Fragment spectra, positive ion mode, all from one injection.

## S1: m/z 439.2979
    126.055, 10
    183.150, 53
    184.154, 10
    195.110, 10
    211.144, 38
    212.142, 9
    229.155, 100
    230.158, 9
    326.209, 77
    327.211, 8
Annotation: C22H39N4O5+; most likely C22H38N4O5 as [M+H]+. No structure assigned. Class: Polypeptides. Observed at 149 s.
Fragment ions: m/z 126.055 C6H8NO2+ | m/z 183.150 C10H19N2O+ | m/z 211.144 C11H19N2O2+ | m/z 212.142 C15H18N+ | m/z 229.155 C11H21N2O3+
Ranked candidates for C22H38N4O5 [M+H]+: CC(C)CC(N)C(=O)N1CCCC1C(=O)N1CCCC1C(=O)NC(CC(C)C)C(=O)O: 9% | CCC(C)C(N)C(=O)N1CCCC1C(=O)N1CCCC1C(=O)NC(CC(C)C)C(=O)O (in silico): 7% | CCC(C)C(NC(=O)C1CCCN1C(=O)C1CCCN1C(=O)C(N)CC(C)C)C(=O)O (in silico): 4% | CCC(C)C(N)C(=O)N1CCCC1C(=O)N1CCCC1C(=O)NC(C(=O)O)C(C)CC (in silico): 4% | something else: 76%

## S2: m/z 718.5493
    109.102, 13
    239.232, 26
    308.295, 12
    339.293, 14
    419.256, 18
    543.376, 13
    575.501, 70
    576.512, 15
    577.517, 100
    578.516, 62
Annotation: The ion is C39H77NO8P+. Class: Glycerophospholipids. Observed at 414 s.
Fragment ions: m/z 109.102 C8H13+ | m/z 308.295 C20H38NO+ | m/z 419.256 C21H40O6P+ | m/z 576.512 C33H71NO4P+ | m/z 577.517 C37H69O4+ | m/z 578.516 C36H68NO4+

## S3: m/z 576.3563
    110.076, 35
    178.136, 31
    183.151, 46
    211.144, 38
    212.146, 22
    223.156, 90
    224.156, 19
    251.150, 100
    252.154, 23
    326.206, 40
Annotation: C28H46N7O6+; most likely C28H45N7O6 as [M+H]+. No structure assigned. Class: Polypeptides. Observed at 163 s.
Fragment ions: m/z 183.151 C10H19N2O+ | m/z 211.144 C11H19N2O2+
Ranked candidates for C28H45N7O6 [M+H]+: CC(C)CC(NC(=O)C1CCCN1C(=O)C(CC(C)C)NC(=O)C(N)Cc1cnc[nH]1)C(=O)N1CCCC1C(=O)O: 30% | CCC(C)C(NC(=O)C1CCCN1C(=O)C(NC(=O)C(N)Cc1cnc[nH]1)C(C)CC)C(=O)N1CCCC1C(=O)O (in silico): 4% | CCC(C)C(NC(=O)C(N)Cc1cnc[nH]1)C(=O)N1CCCC1C(=O)NC(CC(C)C)C(=O)N1CCCC1C(=O)O (in silico): 3% | something else: 63%

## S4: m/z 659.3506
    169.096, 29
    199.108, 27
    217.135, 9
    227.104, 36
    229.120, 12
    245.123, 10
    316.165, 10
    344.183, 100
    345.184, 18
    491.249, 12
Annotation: C32H47N6O9+; most likely C32H46N6O9 as [M+H]+. No structure assigned. Class: Carboxylic acids and derivatives. Observed at 161 s.
Fragment ions: m/z 169.096 C8H13N2O2+ | m/z 199.108 C9H15N2O3+ | m/z 217.135 C13H17N2O+ | m/z 245.123 C9H17N4O4+ | m/z 316.165 C17H22N3O3+
Ranked candidates for C32H46N6O9 [M+H]+: CC(N)C(=O)N1CCCC1C(=O)NC(Cc1ccccc1)C(=O)N1CCCC1C(=O)NC(CCC(=O)O)C(=O)NC(C(=O)O)C(C)C (in silico): 22% | something else: 78%

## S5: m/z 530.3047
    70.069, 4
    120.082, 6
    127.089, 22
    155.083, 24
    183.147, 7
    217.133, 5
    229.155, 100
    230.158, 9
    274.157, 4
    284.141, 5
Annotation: C27H40N5O6+; most likely C27H39N5O6 as [M+H]+. No structure assigned. Class: Polypeptides. Observed at 169 s.
Fragment ions: m/z 120.082 C8H10N+ | m/z 155.083 C7H11N2O2+ | m/z 217.133 C13H17N2O+ | m/z 229.155 C11H21N2O3+
Ranked candidates for C27H39N5O6 [M+H]+: CCC(C)C(NC(=O)C1CCCN1C(=O)C(Cc1ccccc1)NC(=O)C1CCCN1C(=O)CN)C(=O)O: 49% | CC(C)CC(NC(=O)C1CCCN1C(=O)C(Cc1ccccc1)NC(=O)C1CCCN1C(=O)CN)C(=O)O: 21% | something else: 30%

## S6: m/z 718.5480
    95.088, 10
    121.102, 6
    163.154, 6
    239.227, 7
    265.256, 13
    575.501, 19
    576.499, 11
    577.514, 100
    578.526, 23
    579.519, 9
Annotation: The ion is C39H77NO8P+. Class: Glycerophospholipids. Observed at 391 s.
Fragment ions: m/z 121.102 C9H13+ | m/z 265.256 C18H33O+ | m/z 576.499 C36H66NO4+ | m/z 578.526 C33H73NO4P+

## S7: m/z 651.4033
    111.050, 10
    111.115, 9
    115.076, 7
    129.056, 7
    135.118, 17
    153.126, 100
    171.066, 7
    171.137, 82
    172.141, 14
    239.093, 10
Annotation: C32H59O13+; most likely C32H58O13 as [M+H]+. No structure assigned. Class: Fatty Acyls. Observed at 297 s.
Fragment ions: m/z 115.076 C6H11O2+ | m/z 129.056 C6H9O3+ | m/z 135.118 C10H15+ | m/z 153.126 C10H17O+ | m/z 171.066 C8H11O4+ | m/z 171.137 C10H19O2+ | m/z 239.093 C12H15O5+
Ranked candidates for C32H58O13 [M+H]+: Rha-Rha-C10-C10, CCCCCCCC(CC(=O)O)OC(=O)CC(CCCCCCC)OC1OC(C)C(O)C(O)C1OC1OC(C)C(O)C(O)C1O: 50% | CCCCCCCC(CC(=O)O)OC(=O)CC(CCCCCCC)OC1OC(C)C(O)C(OC2OC(C)C(O)C(O)C2O)C1O: 8% | something else: 42%

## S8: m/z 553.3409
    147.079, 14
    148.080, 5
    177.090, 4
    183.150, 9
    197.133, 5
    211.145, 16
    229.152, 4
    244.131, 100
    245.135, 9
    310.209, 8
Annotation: C26H45N6O7+; most likely C26H44N6O7 as [M+H]+. No structure assigned. Observed at 130 s.
Fragment ions: m/z 183.150 C10H19N2O+ | m/z 197.133 C15H17+ | m/z 211.145 C11H19N2O2+
Ranked candidates for C26H44N6O7 [M+H]+: CC(C)CC(N)C(=O)N1CCCC1C(=O)NC(C(=O)N1CCCC1C(=O)NC(CCC(N)=O)C(=O)O)C(C)C: 51% | CCC(C)C(N)C(=O)N1CCCC1C(=O)NC(C(=O)N1CCCC1C(=O)NC(CCC(N)=O)C(=O)O)C(C)C (in silico): 4% | something else: 45%

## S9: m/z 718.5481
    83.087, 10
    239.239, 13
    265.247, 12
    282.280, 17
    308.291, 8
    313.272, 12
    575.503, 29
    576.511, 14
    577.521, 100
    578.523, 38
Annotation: The ion is C39H77NO8P+. Class: Glycerophospholipids. Observed at 383 s.
Fragment ions: m/z 83.087 C6H11+ | m/z 239.239 C16H31O+ | m/z 282.280 C18H36NO+ | m/z 313.272 C19H37O3+ | m/z 575.503 C37H67O4+ | m/z 576.511 C33H71NO4P+ | m/z 577.521 C37H69O4+

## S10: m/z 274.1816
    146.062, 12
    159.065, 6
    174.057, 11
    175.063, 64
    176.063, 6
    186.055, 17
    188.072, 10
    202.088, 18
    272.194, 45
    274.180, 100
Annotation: C17H24NO2+; most likely C17H23NO2 as [M+H]+. No structure assigned. Class: Quinolines and derivatives. Observed at 441 s.
Fragment ions: m/z 188.072 C11H10NO2+ | m/z 202.088 C12H12NO2+ | m/z 274.180 precursor
Ranked candidates for C17H23NO2 [M+H]+: CCCCCCCc1[nH]c2ccccc2c(=O)c1OC (in silico): 6% | 2-heptyl-1-methoxy-4(1H)-quinolinone, CCCCCCCc1cc(=O)c2ccccc2n1OC: 5% | 3-hydroxy-2-octyl-1H-quinolin-4-one, CCCCCCCCc1nc2ccccc2c(O)c1O (in silico): 3% | something else: 86%

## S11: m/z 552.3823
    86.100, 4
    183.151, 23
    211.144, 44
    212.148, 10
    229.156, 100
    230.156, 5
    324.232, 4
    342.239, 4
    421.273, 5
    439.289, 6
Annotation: C28H50N5O6+; most likely C28H49N5O6 as [M+H]+. No structure assigned. Observed at 182 s.
Fragment ions: m/z 183.151 C10H19N2O+ | m/z 211.144 C11H19N2O2+ | m/z 230.156 C15H20NO+ | m/z 439.289 C22H39N4O5+
Ranked candidates for C28H49N5O6 [M+H]+: CC(C)CC(N)C(=O)N1CCCC1C(=O)NC(CC(C)C)C(=O)N1CCCC1C(=O)NC(CC(C)C)C(=O)O: 33% | CCC(C)C(N)C(=O)N1CCCC1C(=O)NC(C(=O)N1CCCC1C(=O)NC(C(=O)O)C(C)CC)C(C)CC (in silico): 10% | something else: 57%

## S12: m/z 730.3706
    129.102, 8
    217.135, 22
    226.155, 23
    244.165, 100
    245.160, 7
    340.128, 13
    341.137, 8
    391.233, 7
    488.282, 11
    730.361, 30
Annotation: C35H52N7O8S+; most likely C35H51N7O8S as [M+H]+. No structure assigned. Class: Polypeptides. Observed at 159 s.
Fragment ions: m/z 129.102 C6H13N2O+ | m/z 226.155 C11H20N3O2+ | m/z 244.165 C11H22N3O3+ | m/z 245.160 C10H21N4O3+ | m/z 730.361 precursor
Ranked candidates for C35H51N7O8S [M+H]+: CSCCC(NC(=O)C1CCC(=O)N1)C(=O)N1CCCC1C(=O)NC(Cc1ccccc1)C(=O)N1CCCC1C(=O)NC(CCCCN)C(=O)O (in silico): 22% | something else: 78%

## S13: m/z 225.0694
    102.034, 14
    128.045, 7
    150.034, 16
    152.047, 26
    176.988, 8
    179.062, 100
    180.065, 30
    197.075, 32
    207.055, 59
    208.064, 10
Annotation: C13H8N2O2, seen as [M+H]+; assigned to phenazine-1-carboxylic acid, O=C(O)c1cccc2nc3ccccc3nc12. Class: Diazanaphthalenes. Observed at 192 s.
Fragment ions: m/z 102.034 C7H4N+ | m/z 179.062 C12H7N2+ | m/z 207.055 C13H7N2O+
Ranked candidates for C13H8N2O2 [M+H]+: phenazine-1-carboxylic acid, O=C(O)c1cccc2nc3ccccc3nc12: 97% | something else: 3%

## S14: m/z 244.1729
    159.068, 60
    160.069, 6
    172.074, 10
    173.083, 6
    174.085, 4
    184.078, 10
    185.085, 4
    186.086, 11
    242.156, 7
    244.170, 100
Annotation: C16H21NO, seen as [M+H]+; assigned to HHQ, CCCCCCCc1cc(=O)c2ccccc2[nH]1. Class: Quinolines and derivatives. Observed at 219 s.
Fragment ions: m/z 172.074 C11H10NO+ | m/z 244.170 precursor
Ranked candidates for C16H21NO [M+H]+: HHQ, CCCCCCCc1cc(=O)c2ccccc2[nH]1: 93% | something else: 7%

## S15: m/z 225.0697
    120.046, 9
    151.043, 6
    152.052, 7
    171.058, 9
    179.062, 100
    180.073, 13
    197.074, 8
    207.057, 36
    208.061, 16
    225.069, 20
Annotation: C13H8N2O2, seen as [M+H]+; assigned to phenazine-1-carboxylic acid, O=C(O)c1cccc2nc3ccccc3nc12. Class: Diazanaphthalenes. Observed at 194 s.
Fragment ions: m/z 120.046 C7H6NO+ | m/z 179.062 C12H7N2+ | m/z 207.057 C13H7N2O+
Ranked candidates for C13H8N2O2 [M+H]+: phenazine-1-carboxylic acid, O=C(O)c1cccc2nc3ccccc3nc12: 94% | something else: 6%

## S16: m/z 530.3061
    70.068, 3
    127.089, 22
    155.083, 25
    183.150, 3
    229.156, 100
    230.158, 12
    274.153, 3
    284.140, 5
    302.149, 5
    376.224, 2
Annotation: C27H40N5O6+; most likely C27H39N5O6 as [M+H]+. No structure assigned. Class: Polypeptides. Observed at 171 s.
Fragment ions: m/z 155.083 C7H11N2O2+
Ranked candidates for C27H39N5O6 [M+H]+: CCC(C)C(NC(=O)C1CCCN1C(=O)C(Cc1ccccc1)NC(=O)C1CCCN1C(=O)CN)C(=O)O: 49% | CC(C)CC(NC(=O)C1CCCN1C(=O)C(Cc1ccccc1)NC(=O)C1CCCN1C(=O)CN)C(=O)O: 21% | something else: 30%

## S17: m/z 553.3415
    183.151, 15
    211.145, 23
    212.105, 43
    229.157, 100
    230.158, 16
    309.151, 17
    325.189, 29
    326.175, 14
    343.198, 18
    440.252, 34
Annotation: C26H45N6O7+; most likely C26H44N6O7 as [M+H]+. No structure assigned. Observed at 146 s.
Fragment ions: m/z 183.151 C10H19N2O+ | m/z 211.145 C11H19N2O2+ | m/z 309.151 C9H21N6O6+ | m/z 325.189 C15H25N4O4+ | m/z 326.175 C15H24N3O5+

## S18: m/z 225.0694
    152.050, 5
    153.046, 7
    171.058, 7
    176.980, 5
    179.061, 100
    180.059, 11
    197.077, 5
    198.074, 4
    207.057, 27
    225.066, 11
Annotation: C13H8N2O2, seen as [M+H]+; assigned to phenazine-1-carboxylic acid, O=C(O)c1cccc2nc3ccccc3nc12. Class: Diazanaphthalenes. Observed at 200 s.
Fragment ions: m/z 152.050 C11H6N+ | m/z 179.061 C12H7N2+ | m/z 207.057 C13H7N2O+ | m/z 225.066 precursor
Ranked candidates for C13H8N2O2 [M+H]+: phenazine-1-carboxylic acid, O=C(O)c1cccc2nc3ccccc3nc12: 99% | something else: 1%

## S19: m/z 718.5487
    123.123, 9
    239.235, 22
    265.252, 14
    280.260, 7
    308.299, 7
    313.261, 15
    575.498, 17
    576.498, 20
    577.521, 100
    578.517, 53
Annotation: The ion is C39H77NO8P+. Class: Glycerophospholipids. Observed at 393 s.
Fragment ions: m/z 239.235 C16H31O+ | m/z 265.252 C18H33O+ | m/z 576.498 C36H66NO4+ | m/z 577.521 C37H69O4+ | m/z 578.517 C36H68NO4+

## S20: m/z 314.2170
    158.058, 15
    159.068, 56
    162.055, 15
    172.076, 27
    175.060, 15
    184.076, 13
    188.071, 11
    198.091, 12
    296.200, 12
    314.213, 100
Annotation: C20H28NO2+; most likely C20H27NO2 as [M+H]+. No structure assigned. Class: Quinolines and derivatives. Observed at 286 s.
Fragment ions: m/z 158.058 C10H8NO+ | m/z 162.055 C9H8NO2+ | m/z 172.076 C11H10NO+ | m/z 184.076 C12H10NO+ | m/z 188.071 C11H10NO2+ | m/z 198.091 C13H12NO+ | m/z 296.200 C20H26NO+
Ranked candidates for C20H27NO2 [M+H]+: 2-((Z)-undec-4'-enyl)-4-hydroxyquinoline N-oxide, CCCCCCC=CCCCc1cc(O)c2ccccc2[n+]1[O-]: 30% | something else: 70%

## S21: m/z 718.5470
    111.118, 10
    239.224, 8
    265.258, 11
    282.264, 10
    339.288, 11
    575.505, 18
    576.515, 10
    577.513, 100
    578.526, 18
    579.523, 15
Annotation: The ion is C39H77NO8P+. Class: Glycerophospholipids. Observed at 410 s.
Fragment ions: m/z 111.118 C8H15+ | m/z 339.288 C21H39O3+ | m/z 575.505 C37H67O4+ | m/z 578.526 C33H73NO4P+

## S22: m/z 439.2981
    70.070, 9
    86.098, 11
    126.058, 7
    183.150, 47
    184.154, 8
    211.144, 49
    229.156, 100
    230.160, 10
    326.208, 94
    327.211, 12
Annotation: C22H39N4O5+; most likely C22H38N4O5 as [M+H]+. No structure assigned. Class: Polypeptides. Observed at 152 s.
Fragment ions: m/z 86.098 C5H12N+ | m/z 183.150 C10H19N2O+ | m/z 211.144 C11H19N2O2+
Ranked candidates for C22H38N4O5 [M+H]+: CC(C)CC(N)C(=O)N1CCCC1C(=O)N1CCCC1C(=O)NC(CC(C)C)C(=O)O: 9% | CCC(C)C(N)C(=O)N1CCCC1C(=O)N1CCCC1C(=O)NC(CC(C)C)C(=O)O (in silico): 7% | CCC(C)C(NC(=O)C1CCCN1C(=O)C1CCCN1C(=O)C(N)CC(C)C)C(=O)O (in silico): 4% | CCC(C)C(N)C(=O)N1CCCC1C(=O)N1CCCC1C(=O)NC(C(=O)O)C(C)CC (in silico): 4% | something else: 76%

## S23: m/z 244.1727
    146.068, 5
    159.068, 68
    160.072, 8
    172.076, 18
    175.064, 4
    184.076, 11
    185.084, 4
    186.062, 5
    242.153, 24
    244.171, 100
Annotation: C16H21NO, seen as [M+H]+; assigned to HHQ, CCCCCCCc1cc(=O)c2ccccc2[nH]1. Class: Quinolines and derivatives. Observed at 229 s.
Fragment ions: m/z 172.076 C11H10NO+ | m/z 244.171 precursor
Ranked candidates for C16H21NO [M+H]+: HHQ, CCCCCCCc1cc(=O)c2ccccc2[nH]1: 93% | something else: 7%

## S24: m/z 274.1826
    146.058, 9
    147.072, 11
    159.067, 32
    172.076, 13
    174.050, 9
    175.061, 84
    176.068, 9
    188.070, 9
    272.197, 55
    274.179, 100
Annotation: C17H24NO2+; most likely C17H23NO2 as [M+H]+. No structure assigned. Class: Quinolines and derivatives. Observed at 445 s.
Fragment ions: m/z 172.076 C11H10NO+ | m/z 188.070 C11H10NO2+ | m/z 274.179 precursor
Ranked candidates for C17H23NO2 [M+H]+: 1-hydroxy-2-octylquinolin-4-one, CCCCCCCCc1cc(=O)c2ccccc2n1O: 11% | 3-hydroxy-2-octyl-1H-quinolin-4-one, CCCCCCCCc1nc2ccccc2c(O)c1O (in silico): 11% | 2-heptyl-1-methoxy-4(1H)-quinolinone, CCCCCCCc1cc(=O)c2ccccc2n1OC: 7% | CCCCCCCc1[nH]c2ccccc2c(=O)c1OC (in silico): 3% | something else: 68%

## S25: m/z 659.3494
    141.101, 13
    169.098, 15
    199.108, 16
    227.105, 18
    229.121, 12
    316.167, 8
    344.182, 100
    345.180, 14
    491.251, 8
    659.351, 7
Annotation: C32H47N6O9+; most likely C32H46N6O9 as [M+H]+. No structure assigned. Class: Carboxylic acids and derivatives. Observed at 160 s.
Fragment ions: m/z 141.101 C7H13N2O+ | m/z 169.098 C8H13N2O2+ | m/z 199.108 C9H15N2O3+
Ranked candidates for C32H46N6O9 [M+H]+: CC(N)C(=O)N1CCCC1C(=O)NC(Cc1ccccc1)C(=O)N1CCCC1C(=O)NC(CCC(=O)O)C(=O)NC(C(=O)O)C(C)C (in silico): 22% | something else: 78%

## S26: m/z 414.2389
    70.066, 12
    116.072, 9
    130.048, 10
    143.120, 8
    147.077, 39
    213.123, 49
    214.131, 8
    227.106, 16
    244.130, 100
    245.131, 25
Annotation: C18H32N5O6+; most likely C18H31N5O6 as [M+H]+. No structure assigned. Class: Polypeptides. Observed at 111 s.
Fragment ions: m/z 70.066 C4H8N+ | m/z 116.072 C5H10NO2+ | m/z 147.077 C5H11N2O3+ | m/z 213.123 C10H17N2O3+ | m/z 214.131 C8H16N5O2+ | m/z 227.106 C15H15O2+ | m/z 244.130 C10H18N3O4+
Ranked candidates for C18H31N5O6 [M+H]+: CCC(C)C(NC(=O)CN)C(=O)N1CCCC1C(=O)NC(CCC(N)=O)C(=O)O (in silico): 12% | CC(C)CC(NC(=O)CN)C(=O)N1CCCC1C(=O)NC(CCC(N)=O)C(=O)O (in silico): 8% | something else: 80%

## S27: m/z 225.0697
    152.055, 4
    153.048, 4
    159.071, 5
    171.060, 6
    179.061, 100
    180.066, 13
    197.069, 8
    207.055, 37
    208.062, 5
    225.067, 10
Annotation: C13H8N2O2, seen as [M+H]+; assigned to phenazine-1-carboxylic acid, O=C(O)c1cccc2nc3ccccc3nc12. Class: Diazanaphthalenes. Observed at 202 s.
Fragment ions: m/z 179.061 C12H7N2+ | m/z 197.069 C12H9N2O+ | m/z 207.055 C13H7N2O+ | m/z 225.067 precursor
Ranked candidates for C13H8N2O2 [M+H]+: phenazine-1-carboxylic acid, O=C(O)c1cccc2nc3ccccc3nc12: 94% | something else: 6%

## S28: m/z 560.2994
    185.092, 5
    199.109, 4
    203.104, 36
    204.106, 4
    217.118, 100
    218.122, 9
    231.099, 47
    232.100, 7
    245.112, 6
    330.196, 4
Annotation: C24H42N5O10+; most likely C24H41N5O10 as [M+H]+. No structure assigned. Class: Polypeptides. Observed at 128 s.
Fragment ions: m/z 185.092 C8H13N2O3+ | m/z 199.109 C9H15N2O3+ | m/z 203.104 C8H15N2O4+ | m/z 217.118 C9H17N2O4+ | m/z 245.112 C10H17N2O5+ | m/z 330.196 C10H28N5O7+
Ranked candidates for C24H41N5O10 [M+H]+: CCC(C)C(NC(=O)C(CCC(=O)O)NC(=O)C(N)C(C)O)C(=O)N1CCCC1C(=O)NC(C(=O)O)C(C)O (in silico): 12% | CC(C)CC(NC(=O)C(CCC(=O)O)NC(=O)C(N)C(C)O)C(=O)N1CCCC1C(=O)NC(C(=O)O)C(C)O (in silico): 7% | something else: 81%

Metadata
Source: Pseudomonas aeruginosa
MS platform: microTOF LC
Genotype: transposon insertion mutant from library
Strain: PA14
Extract: ethyl acetate/methanol
Project: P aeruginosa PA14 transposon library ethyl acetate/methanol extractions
